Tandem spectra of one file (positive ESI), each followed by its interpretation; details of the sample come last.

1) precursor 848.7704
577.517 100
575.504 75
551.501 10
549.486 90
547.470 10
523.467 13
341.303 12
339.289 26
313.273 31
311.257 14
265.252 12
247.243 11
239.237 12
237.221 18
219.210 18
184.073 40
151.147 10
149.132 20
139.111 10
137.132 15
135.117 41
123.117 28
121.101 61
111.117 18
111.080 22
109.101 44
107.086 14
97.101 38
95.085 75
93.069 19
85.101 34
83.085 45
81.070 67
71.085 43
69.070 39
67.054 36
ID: [M+NH4]+ of TG 50:2, C53H98O6 (rule-based lipid annotation). Only the total of carbons and double bonds is known. RT 849 s.
Peak formulas, by exact mass: m/z 67.054 C5H7+; m/z 69.070 C5H9+; m/z 71.085 C5H11+; m/z 81.070 C6H9+; m/z 83.085 C6H11+; m/z 85.101 C6H13+; m/z 93.069 C7H9+; m/z 95.085 C7H11+; m/z 97.101 C7H13+; m/z 107.086 C8H11+; m/z 109.101 C8H13+; m/z 111.080 C7H11O+; m/z 111.117 C8H15+; m/z 121.101 C9H13+; m/z 123.117 C9H15+; m/z 135.117 C10H15+; m/z 137.132 C10H17+; m/z 139.111 C9H15O+; m/z 149.132 C11H17+; m/z 151.147 C11H19+; m/z 219.210 C16H27+; m/z 237.221 C16H29O+; m/z 239.237 C16H31O+; m/z 247.243 C18H31+; m/z 265.252 C18H33O+; m/z 311.257 C19H35O3+; m/z 313.273 C19H37O3+; m/z 339.289 C21H39O3+; m/z 341.303 C21H41O3+; m/z 547.470 C35H63O4+; m/z 549.486 C35H65O4+; m/z 551.501 C35H67O4+; m/z 575.504 C37H67O4+; m/z 577.517 C37H69O4+

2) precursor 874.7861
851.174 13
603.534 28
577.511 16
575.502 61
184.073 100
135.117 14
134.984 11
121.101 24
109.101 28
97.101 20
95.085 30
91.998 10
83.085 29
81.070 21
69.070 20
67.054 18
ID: triacylglycerol; TG 52:3; C55H100O6; [M+NH4]+. Only the total of carbons and double bonds is known. RT 851 s.
Peak formulas, by exact mass: m/z 67.054 C5H7+; m/z 69.070 C5H9+; m/z 81.070 C6H9+; m/z 83.085 C6H11+; m/z 91.998 CH2NO4+; m/z 95.085 C7H11+; m/z 97.101 C7H13+; m/z 109.101 C8H13+; m/z 121.101 C9H13+; m/z 135.117 C10H15+; m/z 575.502 C37H67O4+; m/z 603.534 C39H71O4+

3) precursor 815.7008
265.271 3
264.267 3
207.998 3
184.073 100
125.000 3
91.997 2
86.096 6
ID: Lipid: SM 42:1;O2 (C47H95N2O6P, [M+H]+). RT 853 s.
Peak formulas, by exact mass: m/z 86.096 C5H12N+; m/z 184.073 C5H15NO4P+

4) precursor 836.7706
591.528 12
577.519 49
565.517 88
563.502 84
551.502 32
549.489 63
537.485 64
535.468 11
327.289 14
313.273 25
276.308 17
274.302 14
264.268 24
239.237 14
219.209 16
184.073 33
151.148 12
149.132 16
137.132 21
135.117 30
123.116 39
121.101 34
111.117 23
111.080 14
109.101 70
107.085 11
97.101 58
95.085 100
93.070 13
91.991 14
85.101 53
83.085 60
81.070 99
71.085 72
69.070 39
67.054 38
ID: The ion is best explained as C52H102NO6+. RT 855 s.
Peak formulas, by exact mass: m/z 67.054 C5H7+; m/z 69.070 C5H9+; m/z 71.085 C5H11+; m/z 81.070 C6H9+; m/z 83.085 C6H11+; m/z 85.101 C6H13+; m/z 93.070 C7H9+; m/z 95.085 C7H11+; m/z 97.101 C7H13+; m/z 107.085 C8H11+; m/z 109.101 C8H13+; m/z 111.080 C7H11O+; m/z 111.117 C8H15+; m/z 121.101 C9H13+; m/z 123.116 C9H15+; m/z 135.117 C10H15+; m/z 137.132 C10H17+; m/z 149.132 C11H17+; m/z 151.148 C11H19+; m/z 184.073 C9H12O4+•; m/z 239.237 C16H31O+; m/z 264.268 C18H34N+; m/z 313.273 C19H37O3+; m/z 327.289 C20H39O3+; m/z 537.485 C34H65O4+; m/z 549.489 C35H65O4+; m/z 551.502 C35H67O4+; m/z 563.502 C36H67O4+; m/z 565.517 C36H69O4+; m/z 577.519 C37H69O4+

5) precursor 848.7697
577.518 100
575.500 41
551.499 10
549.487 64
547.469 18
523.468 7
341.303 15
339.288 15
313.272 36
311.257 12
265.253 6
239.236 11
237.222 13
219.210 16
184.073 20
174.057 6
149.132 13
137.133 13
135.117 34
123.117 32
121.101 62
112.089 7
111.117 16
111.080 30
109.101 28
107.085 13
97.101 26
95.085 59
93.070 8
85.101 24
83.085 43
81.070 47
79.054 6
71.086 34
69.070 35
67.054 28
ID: triacylglycerol; TG 50:2; C53H98O6; [M+NH4]+. Sum composition; the individual chains are not resolved. RT 857 s.
Peak formulas, by exact mass: m/z 67.054 C5H7+; m/z 69.070 C5H9+; m/z 71.086 C5H11+; m/z 79.054 C6H7+; m/z 81.070 C6H9+; m/z 83.085 C6H11+; m/z 85.101 C6H13+; m/z 93.070 C7H9+; m/z 95.085 C7H11+; m/z 97.101 C7H13+; m/z 107.085 C8H11+; m/z 109.101 C8H13+; m/z 111.080 C7H11O+; m/z 111.117 C8H15+; m/z 121.101 C9H13+; m/z 123.117 C9H15+; m/z 135.117 C10H15+; m/z 137.133 C10H17+; m/z 149.132 C11H17+; m/z 219.210 C16H27+; m/z 239.236 C16H31O+; m/z 265.253 C18H33O+; m/z 311.257 C19H35O3+; m/z 313.272 C19H37O3+; m/z 339.288 C21H39O3+; m/z 341.303 C21H41O3+; m/z 547.469 C35H63O4+; m/z 549.487 C35H65O4+; m/z 575.500 C37H67O4+; m/z 577.518 C37H69O4+

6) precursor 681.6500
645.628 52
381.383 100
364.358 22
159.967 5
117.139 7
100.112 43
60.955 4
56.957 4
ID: C42H85N2O4+; most likely C42H84N2O4 as [M+H]+. No structure assigned. Confidence 0.99. RT 857 s.
Ranked candidates for C42H84N2O4 [M+H]+: CCCCCCC(O)CCCCCCCCCCC(=O)NCCCCCCNC(=O)CCCCCCCCCCC(O)CCCCCC, p=0.30; none of these, p=0.70
Peak formulas, by exact mass: m/z 100.112 C6H14N+; m/z 117.139 C6H17N2+; m/z 364.358 C24H46NO+; m/z 381.383 C24H49N2O+; m/z 645.628 C42H81N2O2+

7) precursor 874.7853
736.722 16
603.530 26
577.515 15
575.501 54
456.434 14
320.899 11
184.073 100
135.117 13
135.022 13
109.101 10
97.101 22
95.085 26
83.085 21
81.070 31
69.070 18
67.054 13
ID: Level 3: TG 52:3 | C55H100O6 | [M+NH4]+. RT 859 s.
Peak formulas, by exact mass: m/z 67.054 C5H7+; m/z 69.070 C5H9+; m/z 81.070 C6H9+; m/z 83.085 C6H11+; m/z 95.085 C7H11+; m/z 97.101 C7H13+; m/z 109.101 C8H13+; m/z 135.117 C10H15+; m/z 575.501 C37H67O4+; m/z 577.515 C37H69O4+

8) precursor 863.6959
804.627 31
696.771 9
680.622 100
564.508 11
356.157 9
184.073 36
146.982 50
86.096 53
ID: C49H97N2NaO6P+; most likely C49H97N2O6P as [M+Na]+. No structure assigned. Confidence 0.93. RT 864 s.
Peak formulas, by exact mass: m/z 86.096 C5H12N+; m/z 146.982 C2H5NaO4P+

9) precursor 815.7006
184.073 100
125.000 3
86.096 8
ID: [M+H]+ of SM 42:1;O2, C47H95N2O6P. Confidence 0.93. RT 867 s.
Peak formulas, by exact mass: m/z 86.096 C5H12N+; m/z 184.073 C5H15NO4P+

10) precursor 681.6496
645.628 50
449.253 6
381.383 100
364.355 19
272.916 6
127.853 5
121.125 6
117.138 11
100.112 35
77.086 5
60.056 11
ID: C42H85N2O4+; most likely C42H84N2O4 as [M+H]+. No structure assigned. Confidence 0.98. RT 868 s.
Ranked candidates for C42H84N2O4 [M+H]+: CCCCCCC(O)CCCCCCCCCCC(=O)NCCCCCCNC(=O)CCCCCCCCCCC(O)CCCCCC, p=0.30; none of these, p=0.70
Peak formulas, by exact mass: m/z 100.112 C6H14N+; m/z 117.138 C6H17N2+; m/z 381.383 C24H49N2O+; m/z 645.628 C42H81N2O2+

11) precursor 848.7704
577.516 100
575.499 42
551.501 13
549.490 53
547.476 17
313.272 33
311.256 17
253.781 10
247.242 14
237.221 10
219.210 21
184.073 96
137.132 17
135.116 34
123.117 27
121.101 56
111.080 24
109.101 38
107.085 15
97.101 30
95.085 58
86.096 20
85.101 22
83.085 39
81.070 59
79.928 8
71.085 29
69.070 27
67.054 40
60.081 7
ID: Precursor ion composition C53H102NO6+; no structure assigned. RT 870 s.
Peak formulas, by exact mass: m/z 60.081 C3H10N+; m/z 67.054 C5H7+; m/z 69.070 C5H9+; m/z 71.085 C5H11+; m/z 81.070 C6H9+; m/z 83.085 C6H11+; m/z 85.101 C6H13+; m/z 86.096 C5H12N+; m/z 95.085 C7H11+; m/z 97.101 C7H13+; m/z 107.085 C8H11+; m/z 109.101 C8H13+; m/z 111.080 C7H11O+; m/z 121.101 C9H13+; m/z 123.117 C9H15+; m/z 135.116 C10H15+; m/z 137.132 C10H17+; m/z 184.073 C9H12O4+•; m/z 219.210 C16H27+; m/z 237.221 C16H29O+; m/z 247.242 C18H31+; m/z 313.272 C19H37O3+; m/z 551.501 C35H67O4+; m/z 577.516 C37H69O4+

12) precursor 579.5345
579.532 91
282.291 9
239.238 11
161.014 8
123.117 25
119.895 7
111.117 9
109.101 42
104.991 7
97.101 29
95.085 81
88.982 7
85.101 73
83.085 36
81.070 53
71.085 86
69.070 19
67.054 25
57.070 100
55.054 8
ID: Ion formula C37H71O4+; adduct and structure open. Likely class: Glycerolipids. Confidence 1.00. RT 873 s.
Peak formulas, by exact mass: m/z 55.054 C4H7+; m/z 57.070 C4H9+; m/z 67.054 C5H7+; m/z 69.070 C5H9+; m/z 71.085 C5H11+; m/z 81.070 C6H9+; m/z 83.085 C6H11+; m/z 85.101 C6H13+; m/z 95.085 C7H11+; m/z 97.101 C7H13+; m/z 109.101 C8H13+; m/z 111.117 C8H15+; m/z 123.117 C9H15+; m/z 579.532 precursor

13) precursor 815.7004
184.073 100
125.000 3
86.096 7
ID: [M+H]+ of SM 42:1;O2, C47H95N2O6P. Confidence 0.93. RT 874 s.
Peak formulas, by exact mass: m/z 86.096 C5H12N+; m/z 184.073 C5H15NO4P+

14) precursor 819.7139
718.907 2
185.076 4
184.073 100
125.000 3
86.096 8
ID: No confident match or formula. RT 874 s.

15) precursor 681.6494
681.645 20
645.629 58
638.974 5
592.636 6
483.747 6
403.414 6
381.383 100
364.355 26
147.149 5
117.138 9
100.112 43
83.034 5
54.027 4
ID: C42H85N2O4+; most likely C42H84N2O4 as [M+H]+. No structure assigned. Confidence 0.98. RT 875 s.
Ranked candidates for C42H84N2O4 [M+H]+: CCCCCCC(O)CCCCCCCCCCC(=O)NCCCCCCNC(=O)CCCCCCCCCCC(O)CCCCCC, p=0.30; none of these, p=0.70
Peak formulas, by exact mass: m/z 100.112 C6H14N+; m/z 117.138 C6H17N2+; m/z 147.149 C7H19N2O+; m/z 364.355 C24H46NO+; m/z 381.383 C24H49N2O+; m/z 592.636 C40H82NO+; m/z 645.629 C42H81N2O2+; m/z 681.645 precursor

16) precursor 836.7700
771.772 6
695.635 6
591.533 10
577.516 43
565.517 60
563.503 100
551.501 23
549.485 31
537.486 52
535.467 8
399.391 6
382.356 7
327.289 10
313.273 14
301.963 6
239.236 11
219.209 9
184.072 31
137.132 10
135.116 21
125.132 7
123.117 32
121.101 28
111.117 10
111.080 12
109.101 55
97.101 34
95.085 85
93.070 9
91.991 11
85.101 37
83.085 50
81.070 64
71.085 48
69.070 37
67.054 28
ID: Lipid: TG 49:1 (C52H98O6, [M+NH4]+). RT 876 s.
Peak formulas, by exact mass: m/z 67.054 C5H7+; m/z 69.070 C5H9+; m/z 71.085 C5H11+; m/z 81.070 C6H9+; m/z 83.085 C6H11+; m/z 85.101 C6H13+; m/z 93.070 C7H9+; m/z 95.085 C7H11+; m/z 97.101 C7H13+; m/z 109.101 C8H13+; m/z 111.080 C7H11O+; m/z 111.117 C8H15+; m/z 121.101 C9H13+; m/z 123.117 C9H15+; m/z 125.132 C9H17+; m/z 135.116 C10H15+; m/z 137.132 C10H17+; m/z 219.209 C16H27+; m/z 239.236 C16H31O+; m/z 313.273 C19H37O3+; m/z 327.289 C20H39O3+; m/z 537.486 C34H65O4+; m/z 549.485 C35H65O4+; m/z 551.501 C35H67O4+; m/z 563.503 C36H67O4+; m/z 565.517 C36H69O4+; m/z 577.516 C37H69O4+; m/z 591.533 C38H71O4+

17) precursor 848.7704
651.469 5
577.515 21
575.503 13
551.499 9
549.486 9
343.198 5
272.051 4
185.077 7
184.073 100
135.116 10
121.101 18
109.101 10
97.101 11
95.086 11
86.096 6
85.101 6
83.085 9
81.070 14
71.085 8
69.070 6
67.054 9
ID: [M+NH4]+ of TG 50:2, C53H98O6 (rule-based lipid annotation). RT 877 s.
Peak formulas, by exact mass: m/z 67.054 C5H7+; m/z 69.070 C5H9+; m/z 71.085 C5H11+; m/z 81.070 C6H9+; m/z 83.085 C6H11+; m/z 85.101 C6H13+; m/z 95.086 C7H11+; m/z 97.101 C7H13+; m/z 109.101 C8H13+; m/z 121.101 C9H13+; m/z 135.116 C10H15+; m/z 549.486 C35H65O4+; m/z 575.503 C37H67O4+; m/z 577.515 C37H69O4+

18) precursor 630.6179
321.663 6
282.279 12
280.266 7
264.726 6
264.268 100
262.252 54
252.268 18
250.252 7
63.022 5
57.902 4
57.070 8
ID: Lipid: Cer 42:2;O2 (C42H81NO3, [M+H-H2O]+). RT 879 s.
Peak formulas, by exact mass: m/z 57.070 C4H9+; m/z 63.022 C5H3+; m/z 250.252 C17H32N+; m/z 252.268 C17H34N+; m/z 262.252 C18H32N+; m/z 264.268 C18H34N+; m/z 282.279 C18H36NO+

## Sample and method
Sample origin: Homo sapiens
Mass spectrometer: Thermo Q Exactive Orbitrap
Genotype: wild type
Method: reversed phase C18, positive mode
Material: lung cancer cells
Time: 24 hours
Strain: A549
Sample metadata: sample source: A549 cell line
Project: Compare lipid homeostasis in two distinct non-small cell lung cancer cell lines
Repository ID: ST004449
